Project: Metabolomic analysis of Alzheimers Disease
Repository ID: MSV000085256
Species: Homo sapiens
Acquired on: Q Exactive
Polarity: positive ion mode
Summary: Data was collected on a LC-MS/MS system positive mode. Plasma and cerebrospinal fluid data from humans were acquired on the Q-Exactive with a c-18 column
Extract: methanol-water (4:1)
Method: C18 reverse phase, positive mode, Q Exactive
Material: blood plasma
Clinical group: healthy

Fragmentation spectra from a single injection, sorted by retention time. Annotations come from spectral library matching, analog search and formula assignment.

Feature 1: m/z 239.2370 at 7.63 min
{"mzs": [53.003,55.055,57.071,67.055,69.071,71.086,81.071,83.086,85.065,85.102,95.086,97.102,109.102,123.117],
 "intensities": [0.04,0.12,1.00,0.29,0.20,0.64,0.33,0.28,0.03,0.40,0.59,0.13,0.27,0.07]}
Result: Ion formula C16H31O+; adduct and structure open.
Annotated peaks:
- 55.055 C4H7+
- 57.071 C4H9+
- 67.055 C5H7+
- 69.071 C5H9+
- 71.086 C5H11+
- 81.071 C6H9+
- 83.086 C6H11+
- 85.102 C6H13+
- 95.086 C7H11+
- 97.102 C7H13+
- 109.102 C8H13+
- 123.117 C9H15+

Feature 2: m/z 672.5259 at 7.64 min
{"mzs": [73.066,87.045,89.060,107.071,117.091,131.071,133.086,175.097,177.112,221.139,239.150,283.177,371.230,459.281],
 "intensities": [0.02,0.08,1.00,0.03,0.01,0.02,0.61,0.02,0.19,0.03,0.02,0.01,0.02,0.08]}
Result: C34H74NO11+; most likely C34H70O11 as [M+NH4]+. No structure assigned.
Chance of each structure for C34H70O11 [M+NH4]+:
- 0.28 CCCCCCCCCCCCCCOCCOCCOCCOCCOCCOCCOCCOCCOCCOCCO
- 0.05 CCCCCCCCCCCCC(C)OCCOCCOCCOCCOCCOCCOCCOCCOCCOCCO (in silico)
- 0.67 other
Annotated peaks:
- 87.045 C4H7O2+
- 89.060 C4H9O2+
- 133.086 C6H13O3+
- 177.112 C8H17O4+
- 459.281 C20H43O11+

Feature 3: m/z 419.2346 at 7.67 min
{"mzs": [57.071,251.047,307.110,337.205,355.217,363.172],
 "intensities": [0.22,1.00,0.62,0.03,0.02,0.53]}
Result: Ion formula C24H36O4P+; adduct and structure open. May be an in-source fragment.
Annotated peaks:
- 57.071 C4H9+
- 251.047 C12H12O4P+
- 307.110 C16H20O4P+
- 363.172 C20H28O4P+ (loss of C4H8)

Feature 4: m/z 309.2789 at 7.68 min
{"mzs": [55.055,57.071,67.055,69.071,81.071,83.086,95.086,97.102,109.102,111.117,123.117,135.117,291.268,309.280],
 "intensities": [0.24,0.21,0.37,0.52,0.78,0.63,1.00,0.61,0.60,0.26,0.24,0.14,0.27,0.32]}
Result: Ion formula C20H37O2+; adduct and structure open. Likely class: Fatty Acyls.
Annotated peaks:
- 55.055 C4H7+
- 57.071 C4H9+
- 67.055 C5H7+
- 69.071 C5H9+
- 81.071 C6H9+
- 83.086 C6H11+
- 95.086 C7H11+
- 97.102 C7H13+
- 109.102 C8H13+
- 111.117 C8H15+
- 123.117 C9H15+
- 135.117 C10H15+
- 309.280 C20H37O2+ (precursor)

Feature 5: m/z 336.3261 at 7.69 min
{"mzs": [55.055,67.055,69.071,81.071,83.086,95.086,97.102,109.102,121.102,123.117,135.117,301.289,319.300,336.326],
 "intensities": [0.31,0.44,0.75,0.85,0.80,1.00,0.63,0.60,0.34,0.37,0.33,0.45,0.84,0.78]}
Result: Ion formula C22H42NO+; adduct and structure open.
Annotated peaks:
- 55.055 C4H7+
- 67.055 C5H7+
- 69.071 C5H9+
- 81.071 C6H9+
- 83.086 C6H11+
- 95.086 C7H11+
- 97.102 C7H13+
- 109.102 C8H13+
- 121.102 C9H13+
- 123.117 C9H15+
- 135.117 C10H15+
- 301.289 C22H37+ (loss of H2O + NH3)
- 319.300 C22H39O+ (loss of NH3)
- 336.326 C22H42NO+ (precursor)

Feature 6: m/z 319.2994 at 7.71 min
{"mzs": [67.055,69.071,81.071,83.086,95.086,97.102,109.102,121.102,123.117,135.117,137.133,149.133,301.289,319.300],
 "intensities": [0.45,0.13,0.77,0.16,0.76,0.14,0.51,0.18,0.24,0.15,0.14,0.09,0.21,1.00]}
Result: Ion formula C22H39O+; adduct and structure open.
Annotated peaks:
- 67.055 C5H7+
- 69.071 C5H9+
- 81.071 C6H9+
- 83.086 C6H11+
- 95.086 C7H11+
- 97.102 C7H13+
- 109.102 C8H13+
- 121.102 C9H13+
- 123.117 C9H15+
- 135.117 C10H15+
- 137.133 C10H17+
- 149.133 C11H17+
- 301.289 C22H37+ (loss of H2O)
- 319.300 C22H39O+ (precursor)

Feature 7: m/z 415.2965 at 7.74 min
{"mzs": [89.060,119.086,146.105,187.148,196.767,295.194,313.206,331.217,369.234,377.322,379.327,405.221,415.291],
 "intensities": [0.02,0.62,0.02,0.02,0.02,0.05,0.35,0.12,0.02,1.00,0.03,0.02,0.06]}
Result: No annotation.

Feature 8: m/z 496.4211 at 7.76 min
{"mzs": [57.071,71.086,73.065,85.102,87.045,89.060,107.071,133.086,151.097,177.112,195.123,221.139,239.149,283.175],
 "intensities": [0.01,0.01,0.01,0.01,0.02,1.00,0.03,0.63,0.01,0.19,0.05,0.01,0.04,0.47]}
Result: C26H58NO7+; most likely C26H54O7 as [M+NH4]+. No structure assigned.
Chance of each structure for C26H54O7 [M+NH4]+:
- 0.30 3,6,9,12,15,18-Hexaoxadotriacontan-1-ol, CCCCCCCCCCCCCCOCCOCCOCCOCCOCCOCCO
- 0.07 CCCCCCCCCCCCC(C)OCCOCCOCCOCCOCCOCCO (in silico)
- 0.63 other
Annotated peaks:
- 195.123 C8H19O5+
- 283.175 C12H27O7+

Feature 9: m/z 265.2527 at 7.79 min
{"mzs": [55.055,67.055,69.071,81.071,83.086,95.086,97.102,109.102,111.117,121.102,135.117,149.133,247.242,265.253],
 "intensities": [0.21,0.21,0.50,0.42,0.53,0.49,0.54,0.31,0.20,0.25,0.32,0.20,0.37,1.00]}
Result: Ion formula C18H33O+; adduct and structure open.
Annotated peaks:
- 55.055 C4H7+
- 67.055 C5H7+
- 69.071 C5H9+
- 81.071 C6H9+
- 83.086 C6H11+
- 95.086 C7H11+
- 97.102 C7H13+
- 109.102 C8H13+
- 111.117 C8H15+
- 121.102 C9H13+
- 135.117 C10H15+
- 149.133 C11H17+
- 247.242 C18H31+ (loss of H2O)
- 265.253 C18H33O+ (precursor)

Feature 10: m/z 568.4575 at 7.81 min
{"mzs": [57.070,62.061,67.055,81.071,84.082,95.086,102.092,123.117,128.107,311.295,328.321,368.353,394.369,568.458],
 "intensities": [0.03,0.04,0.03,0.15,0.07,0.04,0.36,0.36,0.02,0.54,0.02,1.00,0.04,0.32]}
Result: Ion formula C33H62NO6+; adduct and structure open.
Annotated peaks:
- 62.061 C2H8NO+
- 81.071 C6H9+
- 84.082 C5H10N+
- 102.092 C5H12NO+
- 123.117 C9H15+
- 311.295 C20H39O2+
- 368.353 C23H46NO2+
- 568.458 C33H62NO6+ (precursor)

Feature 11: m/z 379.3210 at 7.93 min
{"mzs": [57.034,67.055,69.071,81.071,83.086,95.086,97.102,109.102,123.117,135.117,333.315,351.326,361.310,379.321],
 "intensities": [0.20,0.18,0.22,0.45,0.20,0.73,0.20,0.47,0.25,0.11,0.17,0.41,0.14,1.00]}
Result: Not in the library, but it fragments like FA 20:2 offset by +70.0419 = +C4H6O. So [M+H]+ of C24H42O3. The link is tentative.
Annotated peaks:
- 67.055 C5H7+
- 81.071 C6H9+
- 83.086 C6H11+
- 95.086 C7H11+
- 97.102 C7H13+
- 109.102 C8H13+
- 123.117 C9H15+
- 135.117 C10H15+
- 379.321 C24H43O3+ (precursor)

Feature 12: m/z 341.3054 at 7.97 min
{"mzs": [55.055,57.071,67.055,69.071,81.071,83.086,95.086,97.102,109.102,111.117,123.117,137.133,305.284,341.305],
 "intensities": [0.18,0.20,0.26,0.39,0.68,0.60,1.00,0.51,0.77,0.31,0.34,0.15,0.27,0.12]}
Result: Ion formula C21H41O3+; adduct and structure open.
Chance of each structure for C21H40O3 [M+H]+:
- 0.14 (2-heptadec-8-enyl-1,3-dioxolan-4-yl)methanol, CCCCCCCCC=CCCCCCCCC1OCC(CO)O1
- 0.86 other
Annotated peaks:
- 55.055 C4H7+
- 57.071 C4H9+
- 67.055 C5H7+
- 69.071 C5H9+
- 81.071 C6H9+
- 83.086 C6H11+
- 95.086 C7H11+
- 97.102 C7H13+
- 109.102 C8H13+
- 111.117 C8H15+
- 123.117 C9H15+
- 137.133 C10H17+
- 341.305 C21H41O3+ (precursor)

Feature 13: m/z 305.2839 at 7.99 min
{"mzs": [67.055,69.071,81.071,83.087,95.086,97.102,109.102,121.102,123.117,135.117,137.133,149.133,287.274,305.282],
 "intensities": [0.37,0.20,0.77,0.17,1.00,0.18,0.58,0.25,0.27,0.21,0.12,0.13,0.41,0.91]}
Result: No confident match or formula.

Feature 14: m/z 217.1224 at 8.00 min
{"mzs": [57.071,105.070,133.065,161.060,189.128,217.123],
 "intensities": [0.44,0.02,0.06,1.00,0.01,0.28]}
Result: Ion formula C14H17O2+; adduct and structure open.
Annotated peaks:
- 57.071 C4H9+
- 133.065 C9H9O+ (loss of C5H8O)
- 161.060 C10H9O2+ (loss of C4H8)
- 217.123 C14H17O2+ (precursor)

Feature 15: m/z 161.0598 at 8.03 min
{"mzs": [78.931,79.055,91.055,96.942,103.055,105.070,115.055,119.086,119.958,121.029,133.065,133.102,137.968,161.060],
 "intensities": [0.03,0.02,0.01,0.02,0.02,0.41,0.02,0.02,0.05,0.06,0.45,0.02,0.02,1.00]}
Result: Ion formula C10H9O2+; adduct and structure open.
Annotated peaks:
- 79.055 C6H7+ (loss of C4H2O2)
- 103.055 C8H7+ (loss of C2H2O2)
- 105.070 C8H9+ (loss of C2O2)
- 115.055 C9H7+ (loss of CH2O2)
- 121.029 C7H5O2+ (loss of C3H4)
- 133.065 C9H9O+ (loss of CO)
- 161.060 C10H9O2+ (precursor)

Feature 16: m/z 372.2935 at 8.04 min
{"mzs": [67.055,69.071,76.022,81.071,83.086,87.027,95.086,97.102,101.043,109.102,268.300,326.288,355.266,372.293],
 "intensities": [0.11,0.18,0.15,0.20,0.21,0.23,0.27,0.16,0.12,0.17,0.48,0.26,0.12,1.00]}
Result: C21H42NO2S+; most likely C21H41NO2S as [M+H]+. No structure assigned.
Chance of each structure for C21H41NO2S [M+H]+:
- 0.20 CCCCCCCCCCCCCCCCCC1NC(C(=O)O)CS1 (in silico)
- 0.80 other
Annotated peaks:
- 67.055 C5H7+
- 69.071 C5H9+
- 76.022 C2H6NS+
- 81.071 C6H9+
- 83.086 C6H11+
- 87.027 C4H7S+
- 95.086 C7H11+
- 97.102 C7H13+
- 101.043 C5H9S+
- 109.102 C8H13+
- 268.300 C18H38N+
- 326.288 C20H40NS+ (loss of CH2O2)
- 372.293 C21H42NO2S+ (precursor)

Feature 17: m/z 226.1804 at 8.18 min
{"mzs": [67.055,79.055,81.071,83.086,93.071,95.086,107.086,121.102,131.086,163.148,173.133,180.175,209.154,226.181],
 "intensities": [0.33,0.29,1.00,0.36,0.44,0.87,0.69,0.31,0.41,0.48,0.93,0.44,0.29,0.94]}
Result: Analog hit: Brassylic acid | O=C(O)CCCCCCCCCCCC(=O)O | [M+H-H2O]+ | delta -0.9840 | +HN -O. That gives C13H24NO2+. Most simply O replaced by NH (such as acid to amide), position undetermined. The link is tentative.
Annotated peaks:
- 79.055 C6H7+
- 81.071 C6H9+
- 83.086 C6H11+
- 93.071 C7H9+
- 95.086 C7H11+
- 107.086 C8H11+
- 121.102 C9H13+
- 131.086 C10H11+ (loss of C3H13NO2)
- 163.148 C12H19+ (loss of CH5NO2)
- 173.133 C13H17+ (loss of 2 H2O + NH3)
- 180.175 C12H22N+ (loss of CH2O2)
- 209.154 C13H21O2+ (loss of NH3)
- 226.181 C13H24NO2+ (precursor)

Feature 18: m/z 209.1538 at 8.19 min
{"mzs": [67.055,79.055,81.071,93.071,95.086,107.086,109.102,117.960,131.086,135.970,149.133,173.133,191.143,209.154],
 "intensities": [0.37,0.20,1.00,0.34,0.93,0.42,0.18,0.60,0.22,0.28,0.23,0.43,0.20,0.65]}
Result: Ion formula C13H21O2+; adduct and structure open.
Annotated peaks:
- 67.055 C5H7+
- 79.055 C6H7+
- 81.071 C6H9+
- 93.071 C7H9+
- 95.086 C7H11+
- 107.086 C8H11+
- 109.102 C8H13+
- 131.086 C10H11+ (loss of C3H10O2)
- 149.133 C11H17+ (loss of C2H4O2)
- 173.133 C13H17+ (loss of 2 H2O)
- 191.143 C13H19O+ (loss of H2O)
- 209.154 C13H21O2+ (precursor)

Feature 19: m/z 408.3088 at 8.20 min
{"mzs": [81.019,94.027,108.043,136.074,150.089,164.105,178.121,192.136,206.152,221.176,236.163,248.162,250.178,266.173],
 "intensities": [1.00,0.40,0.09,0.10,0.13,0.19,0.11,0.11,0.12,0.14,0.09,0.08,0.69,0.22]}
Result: Unknown.

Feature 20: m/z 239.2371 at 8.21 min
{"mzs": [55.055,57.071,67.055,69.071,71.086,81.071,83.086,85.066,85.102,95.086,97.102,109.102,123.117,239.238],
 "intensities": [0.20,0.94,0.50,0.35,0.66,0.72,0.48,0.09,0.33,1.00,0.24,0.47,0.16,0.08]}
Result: Ion formula C16H31O+; adduct and structure open.
Annotated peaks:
- 55.055 C4H7+
- 57.071 C4H9+
- 67.055 C5H7+
- 69.071 C5H9+
- 71.086 C5H11+
- 81.071 C6H9+
- 83.086 C6H11+
- 85.066 C5H9O+
- 85.102 C6H13+
- 95.086 C7H11+
- 97.102 C7H13+
- 109.102 C8H13+
- 123.117 C9H15+
- 239.238 C16H31O+ (precursor)

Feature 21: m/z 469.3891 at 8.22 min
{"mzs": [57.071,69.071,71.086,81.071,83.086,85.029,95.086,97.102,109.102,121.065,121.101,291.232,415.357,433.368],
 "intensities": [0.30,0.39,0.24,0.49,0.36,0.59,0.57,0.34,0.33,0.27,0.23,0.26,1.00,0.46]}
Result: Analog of MG 24:1; mass difference +27.9949, +CO. Ion C28H53O5+, neutral C28H52O5. The scaffold is a hypothesis.
Annotated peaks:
- 57.071 C4H9+
- 69.071 C5H9+
- 71.086 C5H11+
- 81.071 C6H9+
- 83.086 C6H11+
- 85.029 C4H5O2+
- 95.086 C7H11+
- 97.102 C7H13+
- 109.102 C8H13+
- 121.065 C8H9O+
- 121.101 C9H13+

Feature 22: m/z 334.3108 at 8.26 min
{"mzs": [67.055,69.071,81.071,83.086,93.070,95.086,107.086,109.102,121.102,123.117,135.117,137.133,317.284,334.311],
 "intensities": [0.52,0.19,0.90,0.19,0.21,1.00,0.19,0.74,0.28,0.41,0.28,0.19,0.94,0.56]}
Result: Ion formula C22H40NO+; adduct and structure open.
Annotated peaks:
- 67.055 C5H7+
- 69.071 C5H9+
- 81.071 C6H9+
- 83.086 C6H11+
- 93.070 C7H9+
- 95.086 C7H11+
- 107.086 C8H11+
- 109.102 C8H13+
- 121.102 C9H13+
- 123.117 C9H15+
- 135.117 C10H15+
- 137.133 C10H17+
- 317.284 C22H37O+ (loss of NH3)
- 334.311 C22H40NO+ (precursor)

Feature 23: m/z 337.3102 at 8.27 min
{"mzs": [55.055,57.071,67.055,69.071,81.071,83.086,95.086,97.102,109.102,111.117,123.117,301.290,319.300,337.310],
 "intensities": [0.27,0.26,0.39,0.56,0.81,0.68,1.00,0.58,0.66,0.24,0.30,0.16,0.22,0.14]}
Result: Ion formula C22H41O2+; adduct and structure open.
Annotated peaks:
- 55.055 C4H7+
- 57.071 C4H9+
- 67.055 C5H7+
- 69.071 C5H9+
- 81.071 C6H9+
- 83.086 C6H11+
- 95.086 C7H11+
- 97.102 C7H13+
- 109.102 C8H13+
- 111.117 C8H15+
- 123.117 C9H15+
- 301.290 C22H37+ (loss of 2 H2O)
- 319.300 C22H39O+ (loss of H2O)
- 337.310 C22H41O2+ (precursor)

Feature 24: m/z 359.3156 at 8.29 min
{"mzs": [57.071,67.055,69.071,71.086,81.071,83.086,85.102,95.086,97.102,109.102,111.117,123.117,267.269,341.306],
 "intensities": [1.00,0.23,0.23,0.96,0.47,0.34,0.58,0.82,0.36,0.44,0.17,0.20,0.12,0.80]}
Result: C21H42O4, seen as [M+H]+: MG 18:0. Branching and the place of the chain on the backbone are not determined.
Annotated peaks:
- 57.071 C4H9+
- 67.055 C5H7+
- 69.071 C5H9+
- 71.086 C5H11+
- 81.071 C6H9+
- 83.086 C6H11+
- 85.102 C6H13+
- 95.086 C7H11+
- 97.102 C7H13+
- 109.102 C8H13+
- 111.117 C8H15+
- 123.117 C9H15+
- 267.269 C18H35O+ (loss of C3H8O3)
- 341.306 C21H41O3+ (loss of H2O)

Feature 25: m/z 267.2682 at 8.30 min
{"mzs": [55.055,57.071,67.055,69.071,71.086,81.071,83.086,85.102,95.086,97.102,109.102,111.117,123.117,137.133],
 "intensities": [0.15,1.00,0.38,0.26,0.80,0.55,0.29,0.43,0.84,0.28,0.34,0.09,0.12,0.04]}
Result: Ion formula C18H35O+; adduct and structure open.
Annotated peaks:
- 55.055 C4H7+
- 57.071 C4H9+
- 67.055 C5H7+
- 69.071 C5H9+
- 71.086 C5H11+
- 81.071 C6H9+
- 83.086 C6H11+
- 85.102 C6H13+
- 95.086 C7H11+
- 97.102 C7H13+
- 109.102 C8H13+
- 111.117 C8H15+
- 123.117 C9H15+
- 137.133 C10H17+

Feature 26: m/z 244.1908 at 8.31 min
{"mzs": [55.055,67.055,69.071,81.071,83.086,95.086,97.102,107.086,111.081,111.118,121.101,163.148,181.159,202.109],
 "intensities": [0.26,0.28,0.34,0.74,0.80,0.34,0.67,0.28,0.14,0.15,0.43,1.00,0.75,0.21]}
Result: Ion formula C13H26NO3+; adduct and structure open.
Annotated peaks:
- 55.055 C4H7+
- 67.055 C5H7+
- 69.071 C5H9+
- 81.071 C6H9+
- 83.086 C6H11+
- 95.086 C7H11+
- 97.102 C7H13+
- 107.086 C8H11+
- 111.081 C7H11O+
- 111.118 C8H15+
- 121.101 C9H13+
- 163.148 C12H19+ (loss of CH7NO3)
- 181.159 C12H21O+ (loss of CH5NO2)

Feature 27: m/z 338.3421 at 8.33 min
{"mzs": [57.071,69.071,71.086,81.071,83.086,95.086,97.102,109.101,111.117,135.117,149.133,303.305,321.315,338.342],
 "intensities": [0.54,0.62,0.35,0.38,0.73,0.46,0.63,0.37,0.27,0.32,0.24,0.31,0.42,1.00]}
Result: FA 22:1 amide, C22H43NO, [M+H]+ (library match).
Annotated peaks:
- 57.071 C4H9+
- 69.071 C5H9+
- 71.086 C5H11+
- 81.071 C6H9+
- 83.086 C6H11+
- 95.086 C7H11+
- 97.102 C7H13+
- 109.101 C8H13+
- 111.117 C8H15+
- 135.117 C10H15+
- 149.133 C11H17+
- 303.305 C22H39+ (loss of H2O + NH3)
- 338.342 C22H44NO+ (precursor)

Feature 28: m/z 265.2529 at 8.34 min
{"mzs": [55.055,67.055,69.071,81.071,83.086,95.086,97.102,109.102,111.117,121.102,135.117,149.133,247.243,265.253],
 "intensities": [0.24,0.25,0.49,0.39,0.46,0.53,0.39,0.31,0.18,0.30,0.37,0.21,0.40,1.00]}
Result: FA 18:1, C18H34O2, [M+H-H2O]+ (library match).
Annotated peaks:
- 55.055 C4H7+
- 67.055 C5H7+
- 69.071 C5H9+
- 81.071 C6H9+
- 83.086 C6H11+
- 95.086 C7H11+
- 97.102 C7H13+
- 109.102 C8H13+
- 111.117 C8H15+
- 121.102 C9H13+
- 135.117 C10H15+
- 149.133 C11H17+
- 247.243 C18H31+ (loss of H2O)
- 265.253 C18H33O+ (precursor)

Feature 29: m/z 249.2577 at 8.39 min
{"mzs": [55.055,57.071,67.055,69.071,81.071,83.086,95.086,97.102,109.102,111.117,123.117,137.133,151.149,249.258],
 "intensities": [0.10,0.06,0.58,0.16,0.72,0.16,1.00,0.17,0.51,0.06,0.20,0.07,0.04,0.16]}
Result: Ion formula C18H33+; adduct and structure open.
Annotated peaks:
- 55.055 C4H7+
- 57.071 C4H9+
- 67.055 C5H7+
- 69.071 C5H9+
- 81.071 C6H9+
- 83.086 C6H11+
- 95.086 C7H11+
- 97.102 C7H13+
- 109.102 C8H13+
- 111.117 C8H15+
- 123.117 C9H15+
- 137.133 C10H17+
- 249.258 C18H33+ (precursor)

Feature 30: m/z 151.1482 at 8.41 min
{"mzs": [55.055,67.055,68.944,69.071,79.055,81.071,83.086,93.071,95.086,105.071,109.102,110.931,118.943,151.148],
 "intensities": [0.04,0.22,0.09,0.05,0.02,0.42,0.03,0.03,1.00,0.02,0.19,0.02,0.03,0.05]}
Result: Ion formula C11H19+; adduct and structure open.
Annotated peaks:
- 67.055 C5H7+ (loss of C6H12)
- 69.071 C5H9+ (loss of C6H10)
- 81.071 C6H9+ (loss of C5H10)
- 95.086 C7H11+ (loss of C4H8)
- 109.102 C8H13+ (loss of C3H6)
- 151.148 C11H19+ (precursor)

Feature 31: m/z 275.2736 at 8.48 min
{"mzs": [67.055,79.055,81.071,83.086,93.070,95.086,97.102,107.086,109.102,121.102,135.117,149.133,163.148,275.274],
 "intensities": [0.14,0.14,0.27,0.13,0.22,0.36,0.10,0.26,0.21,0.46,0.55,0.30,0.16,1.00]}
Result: Ion formula C20H35+; adduct and structure open.
Annotated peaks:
- 67.055 C5H7+
- 79.055 C6H7+
- 81.071 C6H9+
- 83.086 C6H11+
- 93.070 C7H9+
- 95.086 C7H11+
- 97.102 C7H13+
- 107.086 C8H11+
- 109.102 C8H13+
- 121.102 C9H13+
- 135.117 C10H15+
- 149.133 C11H17+
- 163.148 C12H19+
- 275.274 C20H35+ (precursor)

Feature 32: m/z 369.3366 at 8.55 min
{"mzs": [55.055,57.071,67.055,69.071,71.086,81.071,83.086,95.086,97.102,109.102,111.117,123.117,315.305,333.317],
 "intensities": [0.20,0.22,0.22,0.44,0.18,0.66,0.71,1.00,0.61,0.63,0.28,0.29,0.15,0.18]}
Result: Ion formula C23H45O3+; adduct and structure open.
Annotated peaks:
- 55.055 C4H7+
- 57.071 C4H9+
- 67.055 C5H7+
- 69.071 C5H9+
- 71.086 C5H11+
- 81.071 C6H9+
- 83.086 C6H11+
- 95.086 C7H11+
- 97.102 C7H13+
- 109.102 C8H13+
- 111.117 C8H15+
- 123.117 C9H15+
- 315.305 C23H39+ (loss of 3 H2O)
- 333.317 C23H41O+ (loss of 2 H2O)

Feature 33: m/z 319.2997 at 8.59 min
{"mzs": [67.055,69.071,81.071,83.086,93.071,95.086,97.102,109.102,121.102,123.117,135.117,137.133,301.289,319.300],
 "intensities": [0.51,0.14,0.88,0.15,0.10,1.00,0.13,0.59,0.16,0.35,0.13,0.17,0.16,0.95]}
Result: Ion formula C22H39O+; adduct and structure open. Likely class: Fatty Acyls.
Annotated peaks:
- 67.055 C5H7+
- 69.071 C5H9+
- 81.071 C6H9+
- 83.086 C6H11+
- 93.071 C7H9+
- 95.086 C7H11+
- 97.102 C7H13+
- 109.102 C8H13+
- 121.102 C9H13+
- 123.117 C9H15+
- 135.117 C10H15+
- 137.133 C10H17+
- 301.289 C22H37+ (loss of H2O)
- 319.300 C22H39O+ (precursor)
